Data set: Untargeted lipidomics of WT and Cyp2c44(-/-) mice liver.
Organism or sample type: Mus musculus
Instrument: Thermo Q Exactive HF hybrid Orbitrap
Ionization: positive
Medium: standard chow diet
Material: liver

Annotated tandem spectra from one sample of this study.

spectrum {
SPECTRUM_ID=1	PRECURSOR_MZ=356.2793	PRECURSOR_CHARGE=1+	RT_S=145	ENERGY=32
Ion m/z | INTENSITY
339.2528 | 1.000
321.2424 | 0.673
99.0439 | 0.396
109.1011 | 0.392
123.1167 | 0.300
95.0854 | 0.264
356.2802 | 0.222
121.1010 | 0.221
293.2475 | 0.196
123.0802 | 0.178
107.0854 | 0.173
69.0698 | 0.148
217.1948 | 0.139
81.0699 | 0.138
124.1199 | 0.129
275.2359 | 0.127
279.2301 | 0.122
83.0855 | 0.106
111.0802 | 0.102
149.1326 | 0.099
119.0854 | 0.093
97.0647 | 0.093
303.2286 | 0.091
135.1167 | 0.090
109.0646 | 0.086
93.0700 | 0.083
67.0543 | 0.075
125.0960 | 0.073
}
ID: C20H38NO4+; most likely C20H34O4 as [M+NH4]+. No structure assigned. Estimated probability 0.97.
Assigned peaks: 67.0543 = C5H7+; 69.0698 = C5H9+; 81.0699 = C6H9+; 83.0855 = C6H11+; 93.0700 = C7H9+; 95.0854 = C7H11+; 97.0647 = C6H9O+; 99.0439 = C5H7O2+; 107.0854 = C8H11+; 109.0646 = C7H9O+; 109.1011 = C8H13+; 111.0802 = C7H11O+; 119.0854 = C9H11+; 125.0960 = C8H13O+; 135.1167 = C10H15+; 149.1326 = C11H17+; 275.2359 = C19H31O+ loss of CH7NO3; 279.2301 = C18H31O2+ loss of C2H7NO2; 293.2475 = C19H33O2+ loss of CH5NO2; 321.2424 = C20H33O3+ loss of H2O + NH3; 339.2528 = C20H35O4+ loss of NH3; 356.2802 = C20H38NO4+ precursor

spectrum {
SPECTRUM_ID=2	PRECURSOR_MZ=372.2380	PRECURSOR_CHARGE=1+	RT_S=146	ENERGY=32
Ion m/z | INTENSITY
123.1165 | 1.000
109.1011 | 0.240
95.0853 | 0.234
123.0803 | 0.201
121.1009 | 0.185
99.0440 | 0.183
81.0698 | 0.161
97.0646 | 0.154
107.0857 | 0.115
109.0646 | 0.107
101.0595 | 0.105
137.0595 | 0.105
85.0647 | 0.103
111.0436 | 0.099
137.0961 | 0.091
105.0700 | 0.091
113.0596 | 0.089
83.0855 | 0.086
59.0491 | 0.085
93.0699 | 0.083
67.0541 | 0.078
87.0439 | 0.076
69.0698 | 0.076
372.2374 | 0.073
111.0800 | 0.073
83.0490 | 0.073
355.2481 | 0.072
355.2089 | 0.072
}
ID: Ion formula probably C19H34NO6+. Estimated probability 0.78.
Assigned peaks: 59.0491 = C3H7O+; 67.0541 = C5H7+; 69.0698 = C5H9+; 81.0698 = C6H9+; 83.0490 = C5H7O+; 83.0855 = C6H11+; 85.0647 = C5H9O+; 87.0439 = C4H7O2+; 93.0699 = C7H9+; 95.0853 = C7H11+; 97.0646 = C6H9O+; 99.0440 = C5H7O2+; 101.0595 = C5H9O2+; 105.0700 = C8H9+; 107.0857 = C8H11+; 109.0646 = C7H9O+; 109.1011 = C8H13+; 111.0436 = C6H7O2+; 111.0800 = C7H11O+; 113.0596 = C6H9O2+; 137.0595 = C8H9O2+; 137.0961 = C9H13O+; 355.2089 = C19H31O6+ loss of NH3; 372.2374 = C19H34NO6+ precursor

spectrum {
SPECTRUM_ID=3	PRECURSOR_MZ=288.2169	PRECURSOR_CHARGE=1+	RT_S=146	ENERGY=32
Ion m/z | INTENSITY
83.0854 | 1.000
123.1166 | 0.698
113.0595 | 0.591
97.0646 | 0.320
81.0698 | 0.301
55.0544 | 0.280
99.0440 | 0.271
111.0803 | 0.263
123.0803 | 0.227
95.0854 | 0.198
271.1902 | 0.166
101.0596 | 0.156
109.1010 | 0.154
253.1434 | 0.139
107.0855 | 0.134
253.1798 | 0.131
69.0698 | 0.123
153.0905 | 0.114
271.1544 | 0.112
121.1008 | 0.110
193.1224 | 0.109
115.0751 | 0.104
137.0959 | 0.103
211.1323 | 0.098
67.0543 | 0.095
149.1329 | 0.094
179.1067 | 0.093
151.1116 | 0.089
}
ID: C15H30NO4+; most likely C15H26O4 as [M+NH4]+. No structure assigned. Estimated probability 0.98.
Assigned peaks: 55.0544 = C4H7+; 67.0543 = C5H7+; 69.0698 = C5H9+; 81.0698 = C6H9+; 83.0854 = C6H11+; 95.0854 = C7H11+; 97.0646 = C6H9O+; 99.0440 = C5H7O2+; 101.0596 = C5H9O2+; 107.0855 = C8H11+; 109.1010 = C8H13+; 111.0803 = C7H11O+; 113.0595 = C6H9O2+; 115.0751 = C6H11O2+; 137.0959 = C9H13O+; 149.1329 = C11H17+; 151.1116 = C10H15O+; 153.0905 = C9H13O2+; 193.1224 = C12H17O2+ loss of C3H13NO2; 211.1323 = C12H19O3+ loss of C3H11NO; 253.1798 = C15H25O3+ loss of H2O + NH3; 271.1902 = C15H27O4+ loss of NH3

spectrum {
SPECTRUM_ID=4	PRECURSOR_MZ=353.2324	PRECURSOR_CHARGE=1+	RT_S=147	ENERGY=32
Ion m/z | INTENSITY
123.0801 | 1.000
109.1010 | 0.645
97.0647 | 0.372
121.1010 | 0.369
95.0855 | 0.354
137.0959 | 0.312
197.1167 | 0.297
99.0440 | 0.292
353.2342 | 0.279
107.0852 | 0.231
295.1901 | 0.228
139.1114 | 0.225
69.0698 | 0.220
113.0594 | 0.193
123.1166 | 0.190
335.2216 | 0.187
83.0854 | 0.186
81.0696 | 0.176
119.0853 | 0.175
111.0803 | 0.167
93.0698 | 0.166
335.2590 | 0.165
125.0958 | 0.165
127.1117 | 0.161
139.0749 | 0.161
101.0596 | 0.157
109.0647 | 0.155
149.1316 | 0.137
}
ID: Composition C20H33O5+; not identified further. Estimated probability 1.00.
Assigned peaks: 69.0698 = C5H9+; 81.0696 = C6H9+; 83.0854 = C6H11+; 93.0698 = C7H9+; 95.0855 = C7H11+; 97.0647 = C6H9O+; 99.0440 = C5H7O2+; 101.0596 = C5H9O2+; 107.0852 = C8H11+; 109.0647 = C7H9O+; 109.1010 = C8H13+; 111.0803 = C7H11O+; 113.0594 = C6H9O2+; 119.0853 = C9H11+; 125.0958 = C8H13O+; 127.1117 = C8H15O+; 137.0959 = C9H13O+; 139.0749 = C8H11O2+; 139.1114 = C9H15O+; 149.1316 = C11H17+; 197.1167 = C11H17O3+; 295.1901 = C17H27O4+ loss of C3H6O; 335.2216 = C20H31O4+ loss of H2O; 353.2342 = C20H33O5+ precursor

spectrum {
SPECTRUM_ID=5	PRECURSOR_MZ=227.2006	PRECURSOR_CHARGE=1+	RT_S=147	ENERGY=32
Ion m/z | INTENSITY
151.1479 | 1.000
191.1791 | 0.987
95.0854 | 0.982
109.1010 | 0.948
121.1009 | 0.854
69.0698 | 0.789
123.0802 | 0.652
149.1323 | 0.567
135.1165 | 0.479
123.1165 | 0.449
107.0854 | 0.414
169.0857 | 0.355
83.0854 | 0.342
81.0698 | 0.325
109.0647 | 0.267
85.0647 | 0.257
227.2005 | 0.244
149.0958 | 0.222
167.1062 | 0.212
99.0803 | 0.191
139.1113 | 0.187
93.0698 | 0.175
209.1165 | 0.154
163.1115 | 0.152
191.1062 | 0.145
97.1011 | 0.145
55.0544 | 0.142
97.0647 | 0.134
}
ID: C14H27O2+; most likely C14H26O2 as [M+H]+. No structure assigned. Estimated probability 0.94.
Assigned peaks: 55.0544 = C4H7+; 69.0698 = C5H9+; 81.0698 = C6H9+; 83.0854 = C6H11+; 85.0647 = C5H9O+; 93.0698 = C7H9+; 95.0854 = C7H11+; 97.0647 = C6H9O+; 97.1011 = C7H13+; 99.0803 = C6H11O+; 107.0854 = C8H11+; 109.0647 = C7H9O+; 109.1010 = C8H13+; 139.1113 = C9H15O+ loss of C5H12O; 149.1323 = C11H17+ loss of C3H10O2; 151.1479 = C11H19+ loss of C3H8O2; 191.1791 = C14H23+ loss of 2 H2O; 227.2005 = C14H27O2+ precursor
